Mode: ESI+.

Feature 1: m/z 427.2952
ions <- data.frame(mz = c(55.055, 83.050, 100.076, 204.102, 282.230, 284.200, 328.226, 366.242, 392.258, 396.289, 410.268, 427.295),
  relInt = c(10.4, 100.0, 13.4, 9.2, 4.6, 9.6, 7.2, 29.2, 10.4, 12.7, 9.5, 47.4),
  ion = c("C4H7+", "C5H7O+", "C5H10NO+", "C12H14NO2+", NA, "C19H26NO+", "C21H30NO2+ (loss of C5H9NO)", "C24H32NO2+ (loss of C2H7NO)", "C26H34NO2+ (loss of H2O + NH3)", NA, "C26H36NO3+ (loss of NH3)", "precursor"))
Interpretation: The ion is C26H39N2O3+. Likely class: Steroids and steroid derivatives. Retention time: 346 s.

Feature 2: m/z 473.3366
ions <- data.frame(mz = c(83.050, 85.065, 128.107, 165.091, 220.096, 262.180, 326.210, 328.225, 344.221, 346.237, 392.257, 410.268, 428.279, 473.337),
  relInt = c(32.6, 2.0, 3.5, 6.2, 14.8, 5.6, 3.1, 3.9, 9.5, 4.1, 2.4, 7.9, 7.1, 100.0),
  ion = c("C5H7O+", "C5H9O+", "C7H14NO+", "C10H13O2+", "C12H14NO3+", "C16H24NO2+", "C21H28NO2+", NA, "C21H30NO3+", "C21H32NO3+", NA, "C26H36NO3+ (loss of C2H9NO)", "C26H38NO4+ (loss of C2H7N)", "precursor"))
Interpretation: The ion is C28H45N2O4+. Retention time: 347 s.

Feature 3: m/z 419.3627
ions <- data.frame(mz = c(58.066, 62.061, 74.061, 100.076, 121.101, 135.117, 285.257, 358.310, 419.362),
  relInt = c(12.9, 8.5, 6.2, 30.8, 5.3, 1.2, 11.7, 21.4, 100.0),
  ion = c("C3H8N+", "C2H8NO+", "C3H8NO+", "C5H10NO+", "C9H13+", "C10H15+", "C21H33+", "C24H40NO+ (loss of C2H7NO)", "precursor"))
Interpretation: Likely formula C26H46N2O2 ([M+H]+, ion C26H47N2O2+). Likely class: Steroids and steroid derivatives. Retention time: 349 s.
Ranked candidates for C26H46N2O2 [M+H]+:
- CC(=O)N(C)C(C)C1CCC2C3CCC4CC([N+](C)(C)[O-])CCC4(C)C3CCC21C (in silico), p=19%
- not listed, p=81%

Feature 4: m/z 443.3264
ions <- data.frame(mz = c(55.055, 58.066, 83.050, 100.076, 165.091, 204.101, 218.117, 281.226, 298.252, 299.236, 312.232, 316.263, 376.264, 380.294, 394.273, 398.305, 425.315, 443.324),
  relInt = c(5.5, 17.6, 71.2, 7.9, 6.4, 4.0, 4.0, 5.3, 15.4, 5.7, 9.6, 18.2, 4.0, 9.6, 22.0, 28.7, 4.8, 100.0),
  ion = c("C4H7+", "C3H8N+", "C5H7O+", "C5H10NO+", "C10H13O2+", "C12H14NO2+", "C13H16NO2+", "C21H29+", "C21H32N+", "C21H31O+", "C21H30NO+", "C21H34NO+", "C26H34NO+ (loss of CH9NO2)", "C26H38NO+ (loss of CH5NO2)", "C26H36NO2+ (loss of CH7NO)", "C26H40NO2+ (loss of CH3NO)", "C27H41N2O2+ (loss of H2O)", "precursor"))
Interpretation: Likely formula C27H42N2O3 ([M+H]+, ion C27H43N2O3+). Likely class: Steroids and steroid derivatives. Retention time: 353 s.

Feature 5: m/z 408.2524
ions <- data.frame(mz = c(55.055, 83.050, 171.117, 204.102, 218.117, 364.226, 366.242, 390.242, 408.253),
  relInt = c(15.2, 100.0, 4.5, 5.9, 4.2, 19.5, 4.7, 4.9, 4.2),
  ion = c("C4H7+", "C5H7O+", "C13H15+", "C12H14NO2+", "C13H16NO2+", "C24H30NO2+ (loss of C2H4O)", "C24H32NO2+ (loss of C2H2O)", "C26H32NO2+ (loss of H2O)", "precursor"))
Interpretation: The ion is C26H34NO3+. Retention time: 353 s.

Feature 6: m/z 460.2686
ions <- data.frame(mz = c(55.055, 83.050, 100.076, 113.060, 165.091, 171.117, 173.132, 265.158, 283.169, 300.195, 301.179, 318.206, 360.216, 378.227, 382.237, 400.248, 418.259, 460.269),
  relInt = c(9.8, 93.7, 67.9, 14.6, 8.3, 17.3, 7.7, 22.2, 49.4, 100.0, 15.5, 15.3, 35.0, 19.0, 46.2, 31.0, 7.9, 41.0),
  ion = c("C4H7+", "C5H7O+", "C5H10NO+", "C6H9O2+", "C10H13O2+", "C13H15+", "C13H17+", "C19H21O+", "C19H23O2+", "C19H26NO2+", "C19H25O3+", "C19H28NO3+", "C21H30NO4+", "C21H32NO5+ (loss of C5H6O)", "C24H32NO3+ (loss of C2H6O3)", "C24H34NO4+ (loss of C2H4O2)", "C24H36NO5+ (loss of C2H2O)", "precursor"))
Interpretation: The ion is C26H38NO6+. Retention time: 353 s.

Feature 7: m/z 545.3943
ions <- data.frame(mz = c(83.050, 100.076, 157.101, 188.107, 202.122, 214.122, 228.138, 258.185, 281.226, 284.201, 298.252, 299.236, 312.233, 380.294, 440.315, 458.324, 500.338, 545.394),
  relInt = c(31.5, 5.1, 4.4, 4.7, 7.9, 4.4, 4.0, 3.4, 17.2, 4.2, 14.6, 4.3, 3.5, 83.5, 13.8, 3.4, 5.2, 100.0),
  ion = c("C5H7O+", "C5H10NO+", "C12H13+", "C12H14NO+", "C13H16NO+", "C14H16NO+", "C15H18NO+", "C17H24NO+", "C21H29+", "C19H26NO+", NA, "C21H31O+", "C21H30NO+", "C26H38NO+", "C28H42NO3+", NA, "C30H46NO5+ (loss of C2H7N)", "precursor"))
Interpretation: Likely formula C32H52N2O5 ([M+H]+, ion C32H53N2O5+). Likely class: Steroids and steroid derivatives. Retention time: 353 s.

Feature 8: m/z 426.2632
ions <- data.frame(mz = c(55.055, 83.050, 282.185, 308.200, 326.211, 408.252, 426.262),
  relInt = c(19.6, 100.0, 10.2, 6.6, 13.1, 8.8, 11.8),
  ion = c("C4H7+", "C5H7O+", "C19H24NO+", "C21H26NO+", "C21H28NO2+", "C26H34NO3+ (loss of H2O)", "precursor"))
Interpretation: The ion is C26H36NO4+. Retention time: 354 s.

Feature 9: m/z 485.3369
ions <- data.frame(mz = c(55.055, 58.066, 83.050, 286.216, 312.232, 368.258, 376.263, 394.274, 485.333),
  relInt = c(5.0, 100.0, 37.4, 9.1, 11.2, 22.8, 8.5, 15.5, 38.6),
  ion = c("C4H7+", "C3H8N+", "C5H7O+", "C19H28NO+", "C21H30NO+", "C24H34NO2+", "C26H34NO+", "C26H36NO2+ (loss of C3H9NO2)", "precursor"))
Interpretation: Likely formula C29H44N2O4 ([M+H]+, ion C29H45N2O4+). Retention time: 357 s.

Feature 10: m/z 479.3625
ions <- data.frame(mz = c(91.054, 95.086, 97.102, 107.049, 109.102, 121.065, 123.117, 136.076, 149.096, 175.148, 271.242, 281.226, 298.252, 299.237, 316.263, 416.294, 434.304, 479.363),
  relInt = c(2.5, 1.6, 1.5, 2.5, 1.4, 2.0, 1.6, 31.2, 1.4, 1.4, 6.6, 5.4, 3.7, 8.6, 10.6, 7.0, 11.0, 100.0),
  ion = c("C7H7+", "C7H11+", "C7H13+", "C7H7O+", "C8H13+", "C8H9O+", "C9H15+", "C8H10NO+", "C10H13O+", "C13H19+", "C20H31+", "C21H29+", "C21H32N+", "C21H31O+", "C21H34NO+", "C29H38NO+ (loss of C2H9NO)", "C29H40NO2+ (loss of C2H7N)", "precursor"))
Interpretation: Likely formula C31H46N2O2 ([M+H]+, ion C31H47N2O2+). Retention time: 358 s.
Ranked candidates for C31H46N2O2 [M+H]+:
- CC(C1CCC2C3CCC4C(=O)C(NC(=O)Cc5ccccc5)CCC4(C)C3CCC21C)N(C)C (in silico), p=11%
- not listed, p=89%

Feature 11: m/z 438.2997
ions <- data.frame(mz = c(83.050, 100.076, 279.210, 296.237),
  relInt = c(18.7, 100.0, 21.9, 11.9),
  ion = c("C5H7O+", "C5H10NO+", "C21H27+", "C21H30N+"))
Interpretation: The ion is C28H40NO3+. Likely class: Steroids and steroid derivatives. Retention time: 360 s.

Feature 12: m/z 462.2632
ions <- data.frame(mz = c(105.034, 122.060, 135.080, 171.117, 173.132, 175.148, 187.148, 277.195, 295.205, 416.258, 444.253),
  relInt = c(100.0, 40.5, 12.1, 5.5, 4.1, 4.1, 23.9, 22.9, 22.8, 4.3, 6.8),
  ion = c("C7H5O+", "C7H8NO+", "C9H11O+", "C13H15+", "C13H17+", "C13H19+", "C14H19+", "C21H25+", "C21H27O+", "C28H34NO2+ (loss of CH2O2)", "C29H34NO3+ (loss of H2O)"))
Interpretation: The ion is C29H36NO4+. Retention time: 365 s.

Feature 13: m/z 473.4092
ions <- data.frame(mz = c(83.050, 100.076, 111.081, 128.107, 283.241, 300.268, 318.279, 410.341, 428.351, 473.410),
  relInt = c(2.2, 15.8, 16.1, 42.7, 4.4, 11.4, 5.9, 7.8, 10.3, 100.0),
  ion = c("C5H7O+", "C5H10NO+", "C7H11O+", "C7H14NO+", "C21H31+", "C21H34N+", "C21H36NO+", "C28H44NO+ (loss of C2H9NO)", "C28H46NO2+ (loss of C2H7N)", "precursor"))
Interpretation: Likely formula C30H52N2O2 ([M+H]+, ion C30H53N2O2+). Likely class: Steroids and steroid derivatives. Retention time: 367 s.
Ranked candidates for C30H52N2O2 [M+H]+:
- CC(=CC(=O)NC1CCC2(C)C(CCC3C2CCC2(C)C3CCC2C(C)N(C)C)C1O)C(C)C (in silico), p=10%
- not listed, p=90%

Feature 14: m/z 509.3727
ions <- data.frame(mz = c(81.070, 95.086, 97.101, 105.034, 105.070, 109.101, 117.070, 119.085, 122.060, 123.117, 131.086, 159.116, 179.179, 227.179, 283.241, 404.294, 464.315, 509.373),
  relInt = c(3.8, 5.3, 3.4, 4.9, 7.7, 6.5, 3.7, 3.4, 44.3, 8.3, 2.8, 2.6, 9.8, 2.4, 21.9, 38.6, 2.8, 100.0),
  ion = c("C6H9+", "C7H11+", "C7H13+", "C7H5O+", "C8H9+", "C8H13+", "C9H9+", "C9H11+", "C7H8NO+", "C9H15+", "C10H11+", "C12H15+", "C13H23+", "C17H23+", "C21H31+", "C28H38NO+", "C30H42NO3+ (loss of C2H7N)", "precursor"))
Interpretation: Likely formula C32H48N2O3 ([M+H]+, ion C32H49N2O3+). Retention time: 368 s.

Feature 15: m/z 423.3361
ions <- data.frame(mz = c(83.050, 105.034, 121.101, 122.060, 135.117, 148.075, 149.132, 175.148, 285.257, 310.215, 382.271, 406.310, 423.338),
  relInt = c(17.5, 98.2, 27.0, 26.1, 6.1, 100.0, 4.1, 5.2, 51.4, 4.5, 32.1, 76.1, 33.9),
  ion = c("C5H7O+", "C7H5O+", "C9H13+", "C7H8NO+", "C10H15+", "C9H10NO+", "C11H17+", "C13H19+", "C21H33+", NA, NA, "C28H40NO+ (loss of NH3)", "precursor"))
Interpretation: Best ion formula, uncertain: C28H43N2O+. Retention time: 368 s.

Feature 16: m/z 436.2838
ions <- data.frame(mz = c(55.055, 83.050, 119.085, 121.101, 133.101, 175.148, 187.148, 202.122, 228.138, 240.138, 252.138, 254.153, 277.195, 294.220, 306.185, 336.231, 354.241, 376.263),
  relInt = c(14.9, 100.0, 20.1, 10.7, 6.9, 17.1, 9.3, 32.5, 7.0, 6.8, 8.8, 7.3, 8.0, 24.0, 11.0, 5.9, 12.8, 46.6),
  ion = c("C4H7+", "C5H7O+", "C9H11+", "C9H13+", "C10H13+", "C13H19+", "C14H19+", "C13H16NO+", "C15H18NO+", "C16H18NO+", "C17H18NO+", "C17H20NO+", "C21H25+", NA, "C21H24NO+", "C23H30NO+", NA, "C26H34NO+ (loss of C2H4O2)"))
Interpretation: The ion is C28H38NO3+. Retention time: 371 s.

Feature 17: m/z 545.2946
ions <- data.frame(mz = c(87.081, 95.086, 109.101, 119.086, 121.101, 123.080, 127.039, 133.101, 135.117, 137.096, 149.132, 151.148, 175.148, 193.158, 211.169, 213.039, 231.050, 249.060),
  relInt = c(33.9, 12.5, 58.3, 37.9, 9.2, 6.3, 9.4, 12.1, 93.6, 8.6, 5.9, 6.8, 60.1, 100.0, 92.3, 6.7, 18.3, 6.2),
  ion = c("C5H11O+", "C7H11+", "C8H13+", "C9H11+", "C9H13+", "C8H11O+", "C6H7O3+", "C10H13+", "C10H15+", "C9H13O+", "C11H17+", "C11H19+", "C13H19+", "C13H21O+", "C13H23O2+", "C9H9O6+", "C9H11O7+", "C9H13O8+"))
Interpretation: The ion is C27H45O11+. Likely class: Fatty Acyls. Retention time: 372 s.

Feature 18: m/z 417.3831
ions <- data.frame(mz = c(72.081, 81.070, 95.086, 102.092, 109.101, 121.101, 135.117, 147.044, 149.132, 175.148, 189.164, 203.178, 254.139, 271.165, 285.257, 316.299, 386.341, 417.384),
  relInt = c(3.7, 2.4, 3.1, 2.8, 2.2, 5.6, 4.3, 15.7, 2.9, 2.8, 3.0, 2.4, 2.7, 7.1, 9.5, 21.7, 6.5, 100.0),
  ion = c("C4H10N+", "C6H9+", "C7H11+", "C5H12NO+", "C8H13+", "C9H13+", "C10H15+", NA, "C11H17+", "C13H19+", "C14H21+", NA, NA, NA, "C21H33+", "C22H38N+", "C26H44NO+ (loss of CH5N)", "precursor"))
Interpretation: The ion is C27H49N2O+. Likely class: Steroids and steroid derivatives. Retention time: 372 s.

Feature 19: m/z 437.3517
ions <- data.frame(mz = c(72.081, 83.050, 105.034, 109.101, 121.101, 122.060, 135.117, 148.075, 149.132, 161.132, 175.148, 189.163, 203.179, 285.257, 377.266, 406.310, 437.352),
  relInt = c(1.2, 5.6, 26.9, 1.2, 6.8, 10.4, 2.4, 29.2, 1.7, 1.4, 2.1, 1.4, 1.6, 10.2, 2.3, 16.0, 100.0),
  ion = c("C4H10N+", "C5H7O+", "C7H5O+", "C8H13+", "C9H13+", "C7H8NO+", "C10H15+", "C9H10NO+", "C11H17+", "C12H17+", "C13H19+", "C14H21+", "C15H23+", "C21H33+", NA, "C28H40NO+ (loss of CH5N)", "precursor"))
Interpretation: Likely formula C29H44N2O ([M+H]+, ion C29H45N2O+). Retention time: 375 s.
Ranked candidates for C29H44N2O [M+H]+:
- CNC1CCC2(C)C(CCC3C2CCC2(C)C(C(C)NC(=O)c4ccccc4)CCC32)C1 (in silico), p=13%
- CNC(C)C1CCC2C3CCC4CC(NC(=O)c5ccccc5)CCC4(C)C3CCC12C, p=13%
- not listed, p=74%

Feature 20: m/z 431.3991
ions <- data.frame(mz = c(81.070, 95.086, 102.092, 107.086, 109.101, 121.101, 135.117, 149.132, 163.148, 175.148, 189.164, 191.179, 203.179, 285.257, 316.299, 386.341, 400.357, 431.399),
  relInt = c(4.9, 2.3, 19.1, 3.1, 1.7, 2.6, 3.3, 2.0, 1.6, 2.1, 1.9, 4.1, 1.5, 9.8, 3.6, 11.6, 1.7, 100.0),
  ion = c("C6H9+", "C7H11+", "C5H12NO+", "C8H11+", "C8H13+", "C9H13+", "C10H15+", "C11H17+", "C12H19+", "C13H19+", "C14H21+", "C14H23+", "C15H23+", "C21H33+", "C22H38N+", "C26H44NO+ (loss of C2H7N)", "C27H46NO+ (loss of CH5N)", "precursor"))
Interpretation: Likely formula C28H50N2O ([M+H]+, ion C28H51N2O+). Retention time: 376 s.

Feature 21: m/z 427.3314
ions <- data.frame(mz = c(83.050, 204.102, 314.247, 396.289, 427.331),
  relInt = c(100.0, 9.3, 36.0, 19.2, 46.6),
  ion = c("C5H7O+", "C12H14NO2+", "C21H32NO+", "C26H38NO2+ (loss of CH5N)", "precursor"))
Interpretation: Likely formula C27H42N2O2 ([M+H]+, ion C27H43N2O2+). Likely class: Steroids and steroid derivatives. Retention time: 377 s.
Ranked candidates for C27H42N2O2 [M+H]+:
- CNC(C)C1CCC2C3CCC4C(=O)C(NC(=O)C=C(C)C)=CCC4(C)C3CCC12C (in silico), p=12%
- CC=C(C)C(=O)NC1=CCC2(C)C(CCC3C2CCC2(C)C(C(C)NC)CCC32)C1=O (in silico), p=7%
- not listed, p=81%

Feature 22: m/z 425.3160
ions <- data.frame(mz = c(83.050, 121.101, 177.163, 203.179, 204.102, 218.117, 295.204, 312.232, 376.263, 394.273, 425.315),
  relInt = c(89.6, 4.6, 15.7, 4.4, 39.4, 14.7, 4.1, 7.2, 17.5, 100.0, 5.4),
  ion = c("C5H7O+", "C9H13+", "C13H21+", "C15H23+", "C12H14NO2+", "C13H16NO2+", "C21H27O+", "C21H30NO+", "C26H34NO+ (loss of CH7NO)", "C26H36NO2+ (loss of CH5N)", "precursor"))
Interpretation: Likely formula C27H40N2O2 ([M+H]+, ion C27H41N2O2+). Likely class: Steroids and steroid derivatives. Retention time: 379 s.
Ranked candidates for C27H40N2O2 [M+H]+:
- 2,3-dehydrosarsalignone, CC=C(C)C(=O)NC1=CCC2(C)C(=CCC3C2CCC2(C)C(C(C)NC)CCC32)C1=O, p=18%
- CNC(C)C1CCC2C3CC=C4C(=O)C(NC(=O)C=C(C)C)=CCC4(C)C3CCC12C (in silico), p=4%
- not listed, p=78%

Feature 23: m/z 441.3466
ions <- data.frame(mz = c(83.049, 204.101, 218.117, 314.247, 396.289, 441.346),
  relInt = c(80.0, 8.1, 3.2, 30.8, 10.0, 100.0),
  ion = c("C5H7O+", "C12H14NO2+", "C13H16NO2+", "C21H32NO+", "C26H38NO2+ (loss of C2H7N)", "precursor"))
Interpretation: Likely formula C28H44N2O2 ([M+H]+, ion C28H45N2O2+). Retention time: 379 s.
Ranked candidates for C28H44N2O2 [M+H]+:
- Pachysamine M, CC(C)=CC(=O)NC1=CCC2(C)C(CCC3C2CCC2(C)C3CCC2C(C)N(C)C)C1=O, p=17%
- CC=C(C)C(=O)NC1=CCC2(C)C(CCC3C2CCC2(C)C3CCC2C(C)N(C)C)C1=O, p=16%
- not listed, p=67%

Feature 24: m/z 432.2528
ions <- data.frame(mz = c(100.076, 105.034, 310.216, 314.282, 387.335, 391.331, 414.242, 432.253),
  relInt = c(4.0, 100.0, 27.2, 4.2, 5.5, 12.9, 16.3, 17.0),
  ion = c("C5H10NO+", "C7H5O+", "C21H28NO+", NA, NA, NA, "C28H32NO2+ (loss of H2O)", "precursor"))
Interpretation: Best ion formula, uncertain: C28H34NO3+. Retention time: 380 s.

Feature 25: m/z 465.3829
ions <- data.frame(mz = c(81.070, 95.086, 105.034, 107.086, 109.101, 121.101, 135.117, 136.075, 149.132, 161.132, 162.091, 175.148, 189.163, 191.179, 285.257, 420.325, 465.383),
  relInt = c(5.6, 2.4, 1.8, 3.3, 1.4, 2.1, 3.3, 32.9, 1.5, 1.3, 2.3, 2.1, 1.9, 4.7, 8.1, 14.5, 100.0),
  ion = c("C6H9+", "C7H11+", "C7H5O+", "C8H11+", "C8H13+", "C9H13+", "C10H15+", "C8H10NO+", "C11H17+", "C12H17+", "C10H12NO+", "C13H19+", "C14H21+", "C14H23+", "C21H33+", "C29H42NO+ (loss of C2H7N)", "precursor"))
Interpretation: Likely formula C31H48N2O ([M+H]+, ion C31H49N2O+). Likely class: Steroids and steroid derivatives. Retention time: 383 s.
Ranked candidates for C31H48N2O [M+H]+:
- CC(C1CCC2C3CCC4CC(N(C)C(=O)c5ccccc5)CCC4(C)C3CCC21C)N(C)C, p=30%
- CC(C1CCC2C3CCC4CC(NC(=O)Cc5ccccc5)CCC4(C)C3CCC21C)N(C)C, p=11%
- not listed, p=59%

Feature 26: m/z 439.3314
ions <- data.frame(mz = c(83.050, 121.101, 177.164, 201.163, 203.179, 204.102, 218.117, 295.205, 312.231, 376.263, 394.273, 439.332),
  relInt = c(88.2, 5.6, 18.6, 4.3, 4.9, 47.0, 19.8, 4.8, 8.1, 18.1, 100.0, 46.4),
  ion = c("C5H7O+", "C9H13+", "C13H21+", "C15H21+", "C15H23+", "C12H14NO2+", "C13H16NO2+", "C21H27O+", "C21H30NO+", "C26H34NO+ (loss of C2H9NO)", "C26H36NO2+ (loss of C2H7N)", "precursor"))
Interpretation: Likely formula C28H42N2O2 ([M+H]+, ion C28H43N2O2+). Likely class: Steroids and steroid derivatives. Retention time: 385 s.
Ranked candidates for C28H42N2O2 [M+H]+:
- CC(C)=CC(=O)NC1=CCC2(C)C(CCC3C4CC=C(C(C)N(C)C)C4(C)CCC32)C1=O, p=10%
- CC=C(C)C(=O)NC1=CCC2(C)C(=CCC3C2CCC2(C)C3CCC2C(C)N(C)C)C1=O, p=9%
- not listed, p=81%

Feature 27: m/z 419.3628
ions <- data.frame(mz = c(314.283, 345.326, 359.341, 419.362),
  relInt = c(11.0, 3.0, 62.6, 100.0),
  ion = c("C22H36N+", "C23H41N2+ (loss of C3H6O2)", "C24H43N2+ (loss of C2H4O2)", "precursor"))
Interpretation: Likely formula C26H46N2O2 ([M+H]+, ion C26H47N2O2+). Likely class: Steroids and steroid derivatives. Retention time: 386 s.

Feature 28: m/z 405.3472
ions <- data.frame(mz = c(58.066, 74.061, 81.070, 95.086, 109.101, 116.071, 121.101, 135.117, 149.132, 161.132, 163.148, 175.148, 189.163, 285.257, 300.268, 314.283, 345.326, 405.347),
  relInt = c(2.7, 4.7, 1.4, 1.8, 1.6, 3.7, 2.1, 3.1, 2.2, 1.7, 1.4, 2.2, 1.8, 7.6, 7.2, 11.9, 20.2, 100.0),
  ion = c("C3H8N+", "C3H8NO+", "C6H9+", "C7H11+", "C8H13+", "C5H10NO2+", "C9H13+", "C10H15+", "C11H17+", "C12H17+", "C12H19+", "C13H19+", "C14H21+", "C21H33+", "C21H34N+", "C22H36N+ (loss of C3H9NO2)", "C23H41N2+ (loss of C2H4O2)", "precursor"))
Interpretation: Likely formula C25H44N2O2 ([M+H]+, ion C25H45N2O2+). Retention time: 387 s.

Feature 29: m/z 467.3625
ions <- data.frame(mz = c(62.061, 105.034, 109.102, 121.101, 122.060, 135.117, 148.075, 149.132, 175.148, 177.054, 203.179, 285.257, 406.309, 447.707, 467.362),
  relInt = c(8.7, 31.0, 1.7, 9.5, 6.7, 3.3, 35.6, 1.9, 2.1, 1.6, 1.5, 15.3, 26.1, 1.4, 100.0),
  ion = c("C2H8NO+", "C7H5O+", "C8H13+", "C9H13+", "C7H8NO+", "C10H15+", "C9H10NO+", "C11H17+", "C13H19+", NA, "C15H23+", "C21H33+", "C28H40NO+ (loss of C2H7NO)", NA, "precursor"))
Interpretation: Likely formula C30H46N2O2 ([M+H]+, ion C30H47N2O2+). Likely class: Steroids and steroid derivatives. Retention time: 388 s.
Ranked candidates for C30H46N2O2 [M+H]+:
- CC(NC(=O)c1ccccc1)C1CCC2C3CCC4CC([N+](C)(C)[O-])CCC4(C)C3CCC12C (in silico), p=20%
- CC(C1CCC2C3CCC4CC(NC(=O)c5ccccc5)CCC4(C)C3CCC21C)[N+](C)(C)[O-] (in silico), p=4%
- not listed, p=76%

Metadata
Sample origin: Sarcococca ruscifolia
Instrument: Orbitrap Fusion
Material: stem
Setting: botanical garden, adult live plants
Study: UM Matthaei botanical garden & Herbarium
